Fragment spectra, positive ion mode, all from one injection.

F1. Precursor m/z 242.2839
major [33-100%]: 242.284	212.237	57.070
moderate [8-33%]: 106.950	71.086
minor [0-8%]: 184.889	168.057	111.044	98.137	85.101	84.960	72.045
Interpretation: Ion formula C16H36N+; adduct and structure open. Likely class: Organonitrogen compounds. tR 421 s.
Peak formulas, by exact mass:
242.284 precursor
212.237 C14H30N+ (C2H6 lost)
85.101 C6H13+
71.086 C5H11+
57.070 C4H9+

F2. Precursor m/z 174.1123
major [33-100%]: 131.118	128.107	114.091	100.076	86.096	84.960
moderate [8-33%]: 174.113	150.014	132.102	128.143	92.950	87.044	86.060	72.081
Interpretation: Ion C8H16NO3+, likely [M+H]+ of C8H15NO3; structure open. tR 418 s.
Peak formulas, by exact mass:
174.113 precursor
132.102 C6H14NO2+ (C2H2O lost)
128.107 C7H14NO+ (CH2O2 lost)
114.091 C6H12NO+ (C2H4O2 lost)
100.076 C5H10NO+ (C3H6O2 lost)
87.044 C4H7O2+ (C4H9NO lost)
86.096 C5H12N+ (C3H4O3 lost)
86.060 C4H8NO+ (C4H8O2 lost)
72.081 C4H10N+
Candidates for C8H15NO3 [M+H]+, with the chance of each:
N-acetyl-l-leucine, CC(=O)NC(CC(C)C)C(=O)O (21%)
N-Acetyl-allo-isoleucine, CCC(C)C(NC(C)=O)C(=O)O (4%)
not listed (75%)

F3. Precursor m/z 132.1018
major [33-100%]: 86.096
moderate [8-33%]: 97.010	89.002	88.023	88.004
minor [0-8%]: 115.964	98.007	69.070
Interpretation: Ion C6H14NO2+, likely [M+H]+ of C6H13NO2; structure open. Likely class: Carboxylic acids and derivatives. tR 420 s.
Peak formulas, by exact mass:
86.096 C5H12N+ (CH2O2 lost)
69.070 C5H9+ (CH5NO2 lost)
Candidates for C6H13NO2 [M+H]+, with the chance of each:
Leucine, CC(C)CC(N)C(=O)O (12%)
Isoleucine, CCC(C)C(N)C(=O)O (6%)
Norleucine, CCCCC(N)C(=O)O (4%)
not listed (78%)

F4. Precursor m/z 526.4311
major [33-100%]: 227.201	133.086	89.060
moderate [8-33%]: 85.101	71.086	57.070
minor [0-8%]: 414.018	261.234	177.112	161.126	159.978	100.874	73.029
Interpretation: Ion C27H60NO8+, likely [M+NH4]+ of C27H56O8; structure open. Likely class: Organooxygen compounds. tR 436 s.
Peak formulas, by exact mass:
227.201 C14H27O2+
85.101 C6H13+
73.029 C3H5O2+
71.086 C5H11+
57.070 C4H9+
Candidates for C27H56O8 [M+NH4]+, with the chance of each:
CCCCCCCCCCCCCOCCOCCOCCOCCOCCOCCOCCO (30%)
CC(C)CCCCCCCCCCOCCOCCOCCOCCOCCOCCOCCO (6%)
not listed (64%)

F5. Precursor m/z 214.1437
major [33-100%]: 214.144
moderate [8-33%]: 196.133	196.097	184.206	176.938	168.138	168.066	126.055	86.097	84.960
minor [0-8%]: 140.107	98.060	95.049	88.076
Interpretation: Ion formula C11H20NO3+; adduct and structure open. tR 432 s.
Peak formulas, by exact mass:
214.144 precursor
196.133 C11H18NO2+ (H2O lost)
168.138 C10H18NO+ (CH2O2 lost)
140.107 C8H14NO+ (C3H6O2 lost)
126.055 C6H8NO2+ (C5H12O lost)
98.060 C5H8NO+
95.049 C6H7O+
88.076 C4H10NO+
86.097 C5H12N+

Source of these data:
Acquired on: Q Exactive
Study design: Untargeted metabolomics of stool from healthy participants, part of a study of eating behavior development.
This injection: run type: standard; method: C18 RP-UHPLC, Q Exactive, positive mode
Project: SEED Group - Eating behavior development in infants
Keywords: Metabolomics
